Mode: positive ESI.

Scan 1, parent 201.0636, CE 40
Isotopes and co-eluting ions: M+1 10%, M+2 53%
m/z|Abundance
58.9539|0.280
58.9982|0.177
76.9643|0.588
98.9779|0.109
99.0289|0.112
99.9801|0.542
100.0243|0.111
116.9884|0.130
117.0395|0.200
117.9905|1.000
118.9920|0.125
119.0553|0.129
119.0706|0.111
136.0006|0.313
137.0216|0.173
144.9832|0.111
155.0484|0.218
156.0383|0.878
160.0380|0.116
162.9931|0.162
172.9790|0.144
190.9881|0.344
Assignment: Unknown. Eluted at 342 s.

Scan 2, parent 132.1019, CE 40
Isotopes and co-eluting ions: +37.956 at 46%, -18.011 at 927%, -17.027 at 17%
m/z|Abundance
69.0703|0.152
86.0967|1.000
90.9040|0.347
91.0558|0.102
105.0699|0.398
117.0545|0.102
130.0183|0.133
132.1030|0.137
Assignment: Likely formula C6H13NO2 ([M+H]+, ion C6H14NO2+). Likely class: Carboxylic acids and derivatives. Estimated probability 0.95. Eluted at 342 s.
Annotated peaks: 69.0703 C5H9+ loss of CH5NO2; 86.0967 C5H12N+ loss of CH2O2; 132.1030 C6H14NO2+ precursor
Possible structures for C6H13NO2 [M+H]+ (probability): Leucine, CC(C)CC(N)C(=O)O (0.15); Isoleucine, CCC(C)C(N)C(=O)O (0.04); Norleucine, CCCCC(N)C(=O)O (0.04); none of these (0.77)

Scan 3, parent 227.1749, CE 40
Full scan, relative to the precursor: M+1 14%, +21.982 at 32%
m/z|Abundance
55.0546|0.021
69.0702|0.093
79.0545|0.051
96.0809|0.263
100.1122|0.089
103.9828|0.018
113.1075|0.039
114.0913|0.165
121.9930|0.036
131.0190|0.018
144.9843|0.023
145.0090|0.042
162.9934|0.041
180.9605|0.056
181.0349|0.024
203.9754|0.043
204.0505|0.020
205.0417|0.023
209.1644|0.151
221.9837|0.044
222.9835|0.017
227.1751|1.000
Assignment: The ion is C12H23N2O2+. Estimated probability 0.99. Eluted at 343 s.
Annotated peaks: 55.0546 C4H7+; 69.0702 C5H9+; 79.0545 C6H7+; 96.0809 C6H10N+; 100.1122 C6H14N+; 113.1075 C6H13N2+; 114.0913 C6H12NO+; 209.1644 C12H21N2O+ loss of H2O; 227.1751 C12H23N2O2+ precursor

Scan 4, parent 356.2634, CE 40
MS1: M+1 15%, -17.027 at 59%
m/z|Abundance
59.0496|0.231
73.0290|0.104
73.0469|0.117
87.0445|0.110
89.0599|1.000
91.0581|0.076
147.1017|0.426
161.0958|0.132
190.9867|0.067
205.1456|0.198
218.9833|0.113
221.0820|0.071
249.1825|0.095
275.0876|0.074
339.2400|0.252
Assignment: Likely formula C16H34O7 ([M+NH4]+, ion C16H38NO7+). Likely class: Organooxygen compounds. Estimated probability 0.93. Eluted at 344 s.
Annotated peaks: 59.0496 C3H7O+; 73.0290 C3H5O2+; 87.0445 C4H7O2+; 89.0599 C4H9O2+; 147.1017 C7H15O3+; 161.0958 C11H13O+
Possible structures for C16H34O7 [M+NH4]+ (probability): CC(O)COC(C)COC(C)COC(C)COCCOCCO (0.11); CC(CO)OCC(C)OCC(C)OCC(C)OCCOCCO (in silico) (0.04); none of these (0.85)

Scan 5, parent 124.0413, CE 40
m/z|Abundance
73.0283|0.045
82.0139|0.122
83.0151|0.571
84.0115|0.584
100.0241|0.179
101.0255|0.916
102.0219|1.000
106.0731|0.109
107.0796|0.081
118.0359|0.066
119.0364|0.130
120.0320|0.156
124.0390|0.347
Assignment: Unassigned. Eluted at 345 s.

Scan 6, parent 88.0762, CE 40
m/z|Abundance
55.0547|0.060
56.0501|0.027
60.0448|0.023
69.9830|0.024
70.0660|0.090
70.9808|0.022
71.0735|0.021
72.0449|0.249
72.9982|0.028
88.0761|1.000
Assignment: The ion is C4H10NO+. Estimated probability 0.92. Eluted at 345 s.
Annotated peaks: 56.0501 C3H6N+ loss of CH4O; 60.0448 C2H6NO+ loss of C2H4; 70.0660 C4H8N+ loss of H2O; 72.0449 C3H6NO+ loss of CH4; 88.0761 C4H10NO+ precursor
Possible structures for C4H9NO [M+H]+ (probability): Isobutyramide, CC(C)C(N)=O (0.34); Dimethylacetamide, CC(=O)N(C)C (0.17); Butyramide, CCCC(N)=O (0.13); 2-amino-2-methylcyclopropan-1-ol, CC1(N)CC1O (0.04); butanal oxime, CCCC=NO (0.04); none of these (0.28)

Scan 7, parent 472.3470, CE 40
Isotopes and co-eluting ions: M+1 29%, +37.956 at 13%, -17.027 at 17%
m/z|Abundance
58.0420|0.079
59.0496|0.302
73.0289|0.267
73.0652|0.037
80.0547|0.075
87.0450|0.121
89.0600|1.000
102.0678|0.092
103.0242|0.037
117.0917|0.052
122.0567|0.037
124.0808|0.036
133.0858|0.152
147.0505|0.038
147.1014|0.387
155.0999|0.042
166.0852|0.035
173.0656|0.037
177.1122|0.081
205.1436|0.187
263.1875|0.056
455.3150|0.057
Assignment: Likely formula C22H46O9 ([M+NH4]+, ion C22H50NO9+). Likely class: Organooxygen compounds. Estimated probability 0.92. Eluted at 346 s.
Annotated peaks: 59.0496 C3H7O+; 73.0289 C3H5O2+; 87.0450 C4H7O2+; 89.0600 C4H9O2+; 117.0917 C6H13O2+; 133.0858 C6H13O3+; 147.1014 C7H15O3+; 177.1122 C8H17O4+; 205.1436 C10H21O4+
Possible structures for C22H46O9 [M+NH4]+ (probability): CC(CO)OCC(C)OCC(C)OCC(C)OCC(C)OCC(C)OCCOCCO (in silico) (0.12); CC(O)COC(C)COC(C)COC(C)COC(C)COC(C)COCCOCCO (in silico) (0.04); none of these (0.84)

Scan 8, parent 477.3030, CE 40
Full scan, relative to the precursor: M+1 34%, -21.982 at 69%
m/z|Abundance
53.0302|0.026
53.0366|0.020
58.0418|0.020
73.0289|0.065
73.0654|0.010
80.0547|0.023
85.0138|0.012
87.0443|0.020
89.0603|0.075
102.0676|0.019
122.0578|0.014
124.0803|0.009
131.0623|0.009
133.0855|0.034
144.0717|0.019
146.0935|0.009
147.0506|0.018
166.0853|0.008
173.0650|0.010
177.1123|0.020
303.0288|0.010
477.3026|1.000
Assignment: Likely formula C22H46O9 ([M+Na]+, ion C22H46NaO9+). Likely class: Organooxygen compounds. This ion alone may not settle the call. Estimated probability 0.91. Eluted at 347 s.
Annotated peaks: 73.0289 C3H5O2+; 73.0654 C4H9O+; 87.0443 C4H7O2+; 89.0603 C4H9O2+; 133.0855 C6H13O3+; 177.1123 C8H17O4+; 477.3026 C22H46NaO9+ precursor

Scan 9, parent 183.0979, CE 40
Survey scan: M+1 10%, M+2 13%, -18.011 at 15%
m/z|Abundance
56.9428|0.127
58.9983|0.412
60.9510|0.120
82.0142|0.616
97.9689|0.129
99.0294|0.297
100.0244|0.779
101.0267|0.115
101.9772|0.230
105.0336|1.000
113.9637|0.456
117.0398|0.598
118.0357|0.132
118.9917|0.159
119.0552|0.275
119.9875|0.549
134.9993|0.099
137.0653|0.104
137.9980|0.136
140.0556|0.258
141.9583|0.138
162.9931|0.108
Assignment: Unknown. Eluted at 347 s.

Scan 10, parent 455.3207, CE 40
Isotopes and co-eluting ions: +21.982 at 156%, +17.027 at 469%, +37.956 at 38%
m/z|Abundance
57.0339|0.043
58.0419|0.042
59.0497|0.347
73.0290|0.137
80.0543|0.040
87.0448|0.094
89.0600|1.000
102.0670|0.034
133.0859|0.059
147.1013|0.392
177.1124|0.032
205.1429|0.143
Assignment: Likely formula C22H46O9 ([M+H]+, ion C22H47O9+). Likely class: Organooxygen compounds. Estimated probability 0.97. Eluted at 347 s.
Annotated peaks: 57.0339 C3H5O+; 59.0497 C3H7O+; 73.0290 C3H5O2+; 87.0448 C4H7O2+; 89.0600 C4H9O2+; 133.0859 C6H13O3+; 147.1013 C7H15O3+; 205.1429 C10H21O4+

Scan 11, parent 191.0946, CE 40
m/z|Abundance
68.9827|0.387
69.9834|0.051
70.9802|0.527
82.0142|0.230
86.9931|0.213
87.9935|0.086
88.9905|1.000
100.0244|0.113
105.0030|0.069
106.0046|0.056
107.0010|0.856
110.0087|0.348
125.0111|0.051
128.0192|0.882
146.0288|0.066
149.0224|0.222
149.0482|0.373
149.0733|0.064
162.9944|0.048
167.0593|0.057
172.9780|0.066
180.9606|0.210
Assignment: Unassigned. Eluted at 347 s.

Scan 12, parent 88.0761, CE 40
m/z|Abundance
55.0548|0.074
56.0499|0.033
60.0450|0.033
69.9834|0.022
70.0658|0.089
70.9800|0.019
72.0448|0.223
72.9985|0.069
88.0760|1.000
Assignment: The ion is C4H10NO+. Estimated probability 0.92. Eluted at 349 s.
Annotated peaks: 56.0499 C3H6N+ loss of CH4O; 60.0450 C2H6NO+ loss of C2H4; 70.0658 C4H8N+ loss of H2O; 72.0448 C3H6NO+ loss of CH4; 88.0760 C4H10NO+ precursor
Possible structures for C4H9NO [M+H]+ (probability): Isobutyramide, CC(C)C(N)=O (0.34); Dimethylacetamide, CC(=O)N(C)C (0.17); Butyramide, CCCC(N)=O (0.13); 2-amino-2-methylcyclopropan-1-ol, CC1(N)CC1O (0.04); butanal oxime, CCCC=NO (0.04); none of these (0.28)

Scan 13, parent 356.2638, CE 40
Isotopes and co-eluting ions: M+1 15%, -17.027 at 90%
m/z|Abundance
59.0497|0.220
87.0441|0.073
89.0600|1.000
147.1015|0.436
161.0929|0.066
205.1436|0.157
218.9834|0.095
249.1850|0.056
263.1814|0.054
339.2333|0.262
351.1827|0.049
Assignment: Likely formula C16H34O7 ([M+NH4]+, ion C16H38NO7+). Likely class: Organooxygen compounds. Estimated probability 0.93. Eluted at 350 s.
Annotated peaks: 59.0497 C3H7O+; 87.0441 C4H7O2+; 89.0600 C4H9O2+; 147.1015 C7H15O3+
Possible structures for C16H34O7 [M+NH4]+ (probability): CC(O)COC(C)COC(C)COC(C)COCCOCCO (0.11); CC(CO)OCC(C)OCC(C)OCC(C)OCCOCCO (in silico) (0.04); none of these (0.85)

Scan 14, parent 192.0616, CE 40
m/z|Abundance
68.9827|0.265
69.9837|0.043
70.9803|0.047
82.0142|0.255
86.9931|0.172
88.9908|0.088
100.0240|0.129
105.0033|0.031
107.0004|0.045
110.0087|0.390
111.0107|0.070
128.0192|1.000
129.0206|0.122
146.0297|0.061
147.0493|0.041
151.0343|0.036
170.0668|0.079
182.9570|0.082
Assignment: No confident match or formula. Eluted at 351 s.

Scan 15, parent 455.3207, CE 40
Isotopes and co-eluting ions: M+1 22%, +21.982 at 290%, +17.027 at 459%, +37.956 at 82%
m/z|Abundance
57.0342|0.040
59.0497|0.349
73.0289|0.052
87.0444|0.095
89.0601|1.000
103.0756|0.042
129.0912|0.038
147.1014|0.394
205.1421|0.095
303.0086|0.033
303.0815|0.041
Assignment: Likely formula C22H46O9 ([M+H]+, ion C22H47O9+). Likely class: Organooxygen compounds. Estimated probability 0.98. Eluted at 351 s.
Annotated peaks: 59.0497 C3H7O+; 73.0289 C3H5O2+; 87.0444 C4H7O2+; 89.0601 C4H9O2+; 103.0756 C5H11O2+; 147.1014 C7H15O3+

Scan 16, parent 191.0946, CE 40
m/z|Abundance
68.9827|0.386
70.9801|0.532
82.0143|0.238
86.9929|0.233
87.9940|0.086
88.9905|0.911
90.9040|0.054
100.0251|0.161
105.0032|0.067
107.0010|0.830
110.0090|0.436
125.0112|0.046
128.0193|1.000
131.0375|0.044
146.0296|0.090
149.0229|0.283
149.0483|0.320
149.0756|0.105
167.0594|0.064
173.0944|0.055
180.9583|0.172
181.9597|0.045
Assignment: No confident match or formula. Eluted at 352 s.

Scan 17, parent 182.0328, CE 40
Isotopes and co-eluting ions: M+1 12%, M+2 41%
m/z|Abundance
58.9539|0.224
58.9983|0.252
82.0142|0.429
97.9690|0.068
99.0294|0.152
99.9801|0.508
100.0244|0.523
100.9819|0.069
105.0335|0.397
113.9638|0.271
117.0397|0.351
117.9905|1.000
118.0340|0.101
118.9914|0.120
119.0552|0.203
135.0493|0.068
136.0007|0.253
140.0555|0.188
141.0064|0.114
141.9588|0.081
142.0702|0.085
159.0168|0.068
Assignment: No confident match or formula. Eluted at 352 s.

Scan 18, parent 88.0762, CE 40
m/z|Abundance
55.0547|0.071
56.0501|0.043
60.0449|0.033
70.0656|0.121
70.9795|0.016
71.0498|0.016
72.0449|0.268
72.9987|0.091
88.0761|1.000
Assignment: The ion is C4H10NO+. Estimated probability 0.92. Eluted at 353 s.
Annotated peaks: 56.0501 C3H6N+ loss of CH4O; 60.0449 C2H6NO+ loss of C2H4; 70.0656 C4H8N+ loss of H2O; 71.0498 C4H7O+ loss of NH3; 72.0449 C3H6NO+ loss of CH4; 88.0761 C4H10NO+ precursor
Possible structures for C4H9NO [M+H]+ (probability): Isobutyramide, CC(C)C(N)=O (0.34); Dimethylacetamide, CC(=O)N(C)C (0.17); Butyramide, CCCC(N)=O (0.13); 2-amino-2-methylcyclopropan-1-ol, CC1(N)CC1O (0.04); butanal oxime, CCCC=NO (0.04); none of these (0.28)

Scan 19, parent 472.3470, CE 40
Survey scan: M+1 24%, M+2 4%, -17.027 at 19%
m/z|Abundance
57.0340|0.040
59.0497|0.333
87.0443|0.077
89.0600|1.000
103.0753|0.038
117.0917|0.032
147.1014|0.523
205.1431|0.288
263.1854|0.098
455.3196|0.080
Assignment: Likely formula C22H46O9 ([M+NH4]+, ion C22H50NO9+). Likely class: Organooxygen compounds. Estimated probability 0.99. Eluted at 353 s.
Annotated peaks: 59.0497 C3H7O+; 87.0443 C4H7O2+; 89.0600 C4H9O2+; 147.1014 C7H15O3+; 205.1431 C10H21O4+

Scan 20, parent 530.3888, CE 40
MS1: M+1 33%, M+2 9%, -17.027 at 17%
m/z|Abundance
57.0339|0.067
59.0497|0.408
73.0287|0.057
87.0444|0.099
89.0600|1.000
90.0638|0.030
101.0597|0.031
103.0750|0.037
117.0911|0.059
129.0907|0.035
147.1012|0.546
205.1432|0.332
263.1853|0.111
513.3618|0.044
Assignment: Likely formula C25H52O10 ([M+NH4]+, ion C25H56NO10+). Estimated probability 0.97. Eluted at 353 s.
Annotated peaks: 57.0339 C3H5O+; 59.0497 C3H7O+; 73.0287 C3H5O2+; 87.0444 C4H7O2+; 89.0600 C4H9O2+; 117.0911 C6H13O2+; 147.1012 C7H15O3+; 205.1432 C10H21O4+; 263.1853 C13H27O5+
Possible structures for C25H52O10 [M+NH4]+ (probability): CC(CO)OCC(C)OCC(C)OCC(C)OCC(C)OCC(C)OCC(C)OCCOCCO (in silico) (0.08); COCC(O)COC(C)COC(C)COC(C)COC(C)COC(C)COC(C)COC(C)CO (0.03); none of these (0.89)

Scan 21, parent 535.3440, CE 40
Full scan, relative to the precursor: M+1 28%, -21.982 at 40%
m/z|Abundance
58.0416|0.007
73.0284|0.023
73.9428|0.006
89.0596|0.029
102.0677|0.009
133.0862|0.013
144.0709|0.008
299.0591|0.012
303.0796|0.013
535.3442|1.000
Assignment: Likely formula C25H52O10 ([M+Na]+, ion C25H52NaO10+). This ion alone may not settle the call. Estimated probability 0.90. Eluted at 354 s.
Annotated peaks: 73.0284 C3H5O2+; 89.0596 C4H9O2+; 133.0862 C6H13O3+; 535.3442 C25H52NaO10+ precursor

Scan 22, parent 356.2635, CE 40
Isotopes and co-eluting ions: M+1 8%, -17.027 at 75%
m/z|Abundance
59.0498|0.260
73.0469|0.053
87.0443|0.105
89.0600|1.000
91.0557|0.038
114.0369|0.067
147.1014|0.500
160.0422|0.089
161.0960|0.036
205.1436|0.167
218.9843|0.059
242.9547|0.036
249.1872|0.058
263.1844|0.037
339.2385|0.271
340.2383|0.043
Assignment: Likely formula C16H34O7 ([M+NH4]+, ion C16H38NO7+). Likely class: Organooxygen compounds. Estimated probability 0.93. Eluted at 354 s.
Annotated peaks: 59.0498 C3H7O+; 87.0443 C4H7O2+; 89.0600 C4H9O2+; 147.1014 C7H15O3+; 339.2385 C16H35O7+ loss of NH3
Possible structures for C16H34O7 [M+NH4]+ (probability): CC(O)COC(C)COC(C)COC(C)COCCOCCO (0.11); CC(CO)OCC(C)OCC(C)OCC(C)OCCOCCO (in silico) (0.04); none of these (0.85)

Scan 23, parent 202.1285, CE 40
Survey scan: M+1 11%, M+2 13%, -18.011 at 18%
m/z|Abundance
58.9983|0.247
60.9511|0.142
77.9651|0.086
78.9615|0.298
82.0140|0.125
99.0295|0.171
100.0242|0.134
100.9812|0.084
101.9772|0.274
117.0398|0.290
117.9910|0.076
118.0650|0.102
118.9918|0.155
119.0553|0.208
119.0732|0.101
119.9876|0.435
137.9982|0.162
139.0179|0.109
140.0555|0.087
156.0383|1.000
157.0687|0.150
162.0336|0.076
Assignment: Unknown. Eluted at 354 s.

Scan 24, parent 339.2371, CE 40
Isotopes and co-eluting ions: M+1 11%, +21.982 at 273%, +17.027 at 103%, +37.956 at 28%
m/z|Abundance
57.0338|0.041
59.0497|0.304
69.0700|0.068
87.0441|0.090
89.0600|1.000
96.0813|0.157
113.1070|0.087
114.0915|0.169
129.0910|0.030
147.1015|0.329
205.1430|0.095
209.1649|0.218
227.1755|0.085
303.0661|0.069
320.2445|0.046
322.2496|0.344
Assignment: Likely formula C16H34O7 ([M+H]+, ion C16H35O7+). Likely class: Organooxygen compounds. Estimated probability 0.95. Eluted at 355 s.
Annotated peaks: 57.0338 C3H5O+; 59.0497 C3H7O+; 69.0700 C5H9+; 87.0441 C4H7O2+; 89.0600 C4H9O2+; 147.1015 C7H15O3+; 205.1430 C10H21O4+
Possible structures for C16H34O7 [M+H]+ (probability): CC(O)COC(C)COC(C)COC(C)COCCOCCO (0.09); CC(CO)OCC(C)OCC(C)OCC(C)OCCOCCO (in silico) (0.03); none of these (0.88)

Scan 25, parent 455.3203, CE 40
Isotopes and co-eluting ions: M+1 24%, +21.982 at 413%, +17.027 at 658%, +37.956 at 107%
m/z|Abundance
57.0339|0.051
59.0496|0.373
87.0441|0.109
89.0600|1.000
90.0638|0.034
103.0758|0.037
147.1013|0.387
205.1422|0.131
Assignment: Likely formula C22H46O9 ([M+H]+, ion C22H47O9+). Likely class: Organooxygen compounds. Estimated probability 0.98. Eluted at 355 s.
Annotated peaks: 57.0339 C3H5O+; 59.0496 C3H7O+; 87.0441 C4H7O2+; 89.0600 C4H9O2+; 147.1013 C7H15O3+

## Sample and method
Sample origin: Homo sapiens
MS platform: Thermo Q Exactive HF-X Orbitrap
Study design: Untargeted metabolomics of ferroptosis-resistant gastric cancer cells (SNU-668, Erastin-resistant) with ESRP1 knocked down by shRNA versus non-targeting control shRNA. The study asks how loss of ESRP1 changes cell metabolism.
Sample: strain: SNU-668 Erastin-resistant; material: gastric cancer cells; method: positive ion mode; genotype: non-targeting control shRNA; treatment: Control
Title: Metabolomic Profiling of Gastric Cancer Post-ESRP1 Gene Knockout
